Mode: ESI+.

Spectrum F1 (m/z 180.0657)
over 60%: 105.034 [C7H5O+ loss of C2H5NO2]. 5 to 25%: 84.960 / 106.037 / 111.968 / 129.979 / 139.982 / 157.993 / 174.985. up to 5%: 95.049 [C6H7O+ loss of C3H3NO2] / 116.966 / 121.065 / 121.101 / 135.081 / 139.964 / 157.974 / 176.981 / 180.066 [precursor].
Annotation: Composition C9H10NO3+; not identified further. Likely class: Benzene and substituted derivatives. Eluted at 49 s.

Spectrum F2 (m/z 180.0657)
over 60%: 105.034 [C7H5O+ loss of C2H5NO2]. 5 to 25%: 106.037 / 111.968 / 139.982 / 157.993 / 174.985. up to 5%: 84.960 / 93.070 / 116.966 / 129.979 / 135.081 / 139.964 / 157.974 / 176.981.
Annotation: Composition C9H10NO3+; not identified further. Likely class: Benzene and substituted derivatives. Eluted at 70 s.

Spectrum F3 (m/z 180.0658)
over 60%: 105.034 [C7H5O+ loss of C2H5NO2]. 5 to 25%: 106.037 / 111.968 / 129.979 / 139.982 / 157.993 / 174.985 / 176.980. up to 5%: 84.960 / 116.966 / 157.974.
Annotation: Composition C9H10NO3+; not identified further. Likely class: Benzene and substituted derivatives. Eluted at 80 s.

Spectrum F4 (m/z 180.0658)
over 60%: 105.034 [C7H5O+ loss of C2H5NO2]. 5 to 25%: 106.037 / 111.969 / 129.979 / 139.982 / 157.993 / 174.985 / 176.981. up to 5%: 84.960 / 157.974.
Annotation: Composition C9H10NO3+; not identified further. Likely class: Benzene and substituted derivatives. Eluted at 91 s.

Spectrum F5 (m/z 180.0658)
over 60%: 105.034 [C7H5O+ loss of C2H5NO2]. 5 to 25%: 106.037 / 111.969 / 129.979 / 139.982 / 174.985 / 176.981. up to 5%: 56.965 / 84.960 / 157.974 / 157.993.
Annotation: Composition C9H10NO3+; not identified further. Likely class: Benzene and substituted derivatives. Eluted at 101 s.

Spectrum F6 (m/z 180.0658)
over 60%: 105.034 [C7H5O+ loss of C2H5NO2]. 5 to 25%: 56.965 / 106.037 / 111.969 / 139.982 / 157.993. up to 5%: 84.960 / 97.992 / 112.967 / 129.979 / 139.964 / 157.974 / 174.985 / 176.981 / 180.066 [precursor].
Annotation: Composition C9H10NO3+; not identified further. Eluted at 111 s.

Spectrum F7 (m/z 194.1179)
over 60%: 194.118 [precursor]. 25 to 60%: 135.044 [C8H7O2+ loss of C3H9N] / 138.066. 5 to 25%: 58.066 [C3H8N+] / 89.060 / 109.959 / 113.964 / 131.974 / 141.970 / 149.962 / 170.973 / 172.953 / 172.978 / 177.055. up to 5%: 84.960 / 102.949 / 121.028 / 125.964 / 131.952 / 133.087 / 135.081 / 136.048 / 142.978 / 149.060 [C9H9O2+ loss of C2H7N] / 154.942 / 167.972 / 177.091 / 190.963.
Annotation: Likely formula C11H15NO2 ([M+H]+, ion C11H16NO2+). Eluted at 131 s.

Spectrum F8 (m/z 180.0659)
over 60%: 105.034 [C7H5O+ loss of C2H5NO2]. 5 to 25%: 56.965 / 97.992 / 106.037 / 111.969 / 116.002 / 139.982 / 157.993. up to 5%: 84.960 / 95.049 / 123.081 / 129.979 / 176.981 / 180.066 [precursor].
Annotation: Composition C9H10NO3+; not identified further. Likely class: Benzene and substituted derivatives. Eluted at 133 s.

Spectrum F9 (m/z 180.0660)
over 60%: 105.034 [C7H5O+ loss of C2H5NO2]. 5 to 25%: 56.965 / 97.992 / 106.037 / 111.969 / 116.002 / 139.982 / 157.993. up to 5%: 84.960 / 112.967 / 129.979 / 134.013 / 157.974 / 176.981.
Annotation: Composition C9H10NO3+; not identified further. Likely class: Benzene and substituted derivatives. Eluted at 143 s.

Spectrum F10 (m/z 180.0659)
over 60%: 105.034 [C7H5O+ loss of C2H5NO2]. 5 to 25%: 56.965 / 97.991 / 106.037 / 111.969 / 116.002 / 129.979 / 139.981 / 157.993 / 176.981. up to 5%: 84.960 / 95.049 / 112.967 / 123.081 / 180.066 [precursor].
Annotation: Composition C9H10NO3+; not identified further. Likely class: Benzene and substituted derivatives. Eluted at 153 s.

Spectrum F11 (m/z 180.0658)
over 60%: 105.034 [C7H5O+ loss of C2H5NO2]. 5 to 25%: 56.965 / 97.991 / 106.037 / 111.968 / 116.002 / 157.993. up to 5%: 84.960 / 95.049 / 116.972 / 123.080 / 129.979 / 135.081 / 139.982 / 176.981 / 180.066 [precursor].
Annotation: Composition C9H10NO3+; not identified further. Likely class: Benzene and substituted derivatives. Eluted at 164 s.

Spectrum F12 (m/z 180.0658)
over 60%: 105.034 [C7H5O+ loss of C2H5NO2]. 5 to 25%: 56.965 / 97.992 / 106.037 / 111.969 / 116.002. up to 5%: 129.979 / 134.013 / 139.982 / 157.993 / 176.981.
Annotation: Composition C9H10NO3+; not identified further. Likely class: Benzene and substituted derivatives. Eluted at 175 s.

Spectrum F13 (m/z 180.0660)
over 60%: 105.034 [C7H5O+ loss of C2H5NO2]. 25 to 60%: 56.965. 5 to 25%: 97.992 / 106.037 / 111.969 / 116.002 / 123.081. up to 5%: 116.972 / 129.979 / 134.013 / 139.964 / 139.982 / 157.974 / 176.981 / 180.066 [precursor].
Annotation: Composition C9H10NO3+; not identified further. Eluted at 188 s.

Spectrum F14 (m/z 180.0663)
over 60%: 105.034 [C7H5O+ loss of C2H5NO2]. 25 to 60%: 56.965. 5 to 25%: 97.991 / 106.037 / 111.968 / 116.002 / 123.081 / 129.979. up to 5%: 116.973 / 134.013.
Annotation: Composition C9H10NO3+; not identified further. Likely class: Benzene and substituted derivatives. Eluted at 198 s.

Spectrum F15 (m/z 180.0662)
over 60%: 105.034 [C7H5O+ loss of C2H5NO2]. 25 to 60%: 56.965. 5 to 25%: 97.991 / 106.037 / 111.968 / 116.002. up to 5%: 116.972 / 123.080 / 129.979 / 134.013 / 176.981.
Annotation: Composition C9H10NO3+; not identified further. Likely class: Benzene and substituted derivatives. Eluted at 214 s.

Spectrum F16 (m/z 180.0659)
over 60%: 105.034 [C7H5O+ loss of C2H5NO2]. 25 to 60%: 56.965. 5 to 25%: 97.991 / 106.037 / 111.968 / 116.002. up to 5%: 116.972 / 123.081 / 129.979 / 134.013 / 135.081 / 157.974.
Annotation: Composition C9H10NO3+; not identified further. Likely class: Benzene and substituted derivatives. Eluted at 224 s.

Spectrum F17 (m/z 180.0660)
over 60%: 105.034 [C7H5O+ loss of C2H5NO2]. 25 to 60%: 56.965. 5 to 25%: 97.992 / 106.037 / 111.969 / 116.002. up to 5%: 116.972 / 121.102 / 129.979 / 134.012 / 139.988.
Annotation: Composition C9H10NO3+; not identified further. Eluted at 236 s.

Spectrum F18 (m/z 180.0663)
over 60%: 105.034 [C7H5O+ loss of C2H5NO2]. 25 to 60%: 56.965. 5 to 25%: 97.991 / 106.037 / 111.968 / 116.002. up to 5%: 116.972 / 129.979 / 134.013.
Annotation: Composition C9H10NO3+; not identified further. Likely class: Benzene and substituted derivatives. Eluted at 254 s.

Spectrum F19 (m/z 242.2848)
over 60%: 242.284 [precursor]. 25 to 60%: 57.070 [C4H9+]. 5 to 25%: 71.086 [C5H11+] / 85.102 [C6H13+] / 162.007. up to 5%: 75.970 / 81.070 / 84.960 / 95.086 / 131.974 / 147.900 / 155.996 / 159.970 / 177.980 / 179.992 / 226.085.
Annotation: Composition C16H36N+; not identified further. Likely class: Organonitrogen compounds. Eluted at 268 s.

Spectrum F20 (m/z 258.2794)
over 60%: 240.269 [C16H34N+ loss of H2O] / 258.279 [precursor]. 25 to 60%: 172.953. 5 to 25%: 57.071 [C4H9+] / 69.070 [C5H9+] / 83.086 [C6H11+] / 97.101 [C7H13+] / 154.942 / 172.940 / 195.969 / 213.969 / 241.271. up to 5%: 117.999 / 147.095 / 148.187.
Annotation: Likely formula C16H35NO ([M+H]+, ion C16H36NO+). Eluted at 270 s.
Possible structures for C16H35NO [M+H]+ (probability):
1-aminohexadecan-2-ol, CCCCCCCCCCCCCCC(O)CN (23%)
other (77%)

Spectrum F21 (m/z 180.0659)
over 60%: 105.034 [C7H5O+ loss of C2H5NO2]. 25 to 60%: 56.965. 5 to 25%: 97.991 / 106.037 / 111.968 / 116.002 / 116.972 / 129.979. up to 5%: 84.960 / 134.013 / 139.963 / 139.988 / 157.974.
Annotation: Composition C9H10NO3+; not identified further. Likely class: Benzene and substituted derivatives. Eluted at 272 s.

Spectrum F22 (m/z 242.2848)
over 60%: 242.284 [precursor]. 25 to 60%: 57.070 [C4H9+]. 5 to 25%: 71.086 [C5H11+] / 85.101 [C6H13+]. up to 5%: 58.074 / 73.960 / 80.948 / 81.070 / 82.027 / 84.960 / 123.080 / 130.159 [C8H20N+] / 143.997 / 159.969 / 162.007 / 177.980 / 187.046.
Annotation: Composition C16H36N+; not identified further. Eluted at 279 s.

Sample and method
MS platform: Q Exactive
Study design: Metabolic profiling of a molecule named 94NPD1 related to kulomo, from the sea hare-like mollusc Philinopsis speciosa. The run set holds one sample together with blanks and a standard mix.
Run type: blank
Method: C18 RP UHPLC, positive LC-MS/MS, Q Exactive
Title: Kulomo-related molecule 94NPD1
Tags: kulomo, metabolite
MassIVE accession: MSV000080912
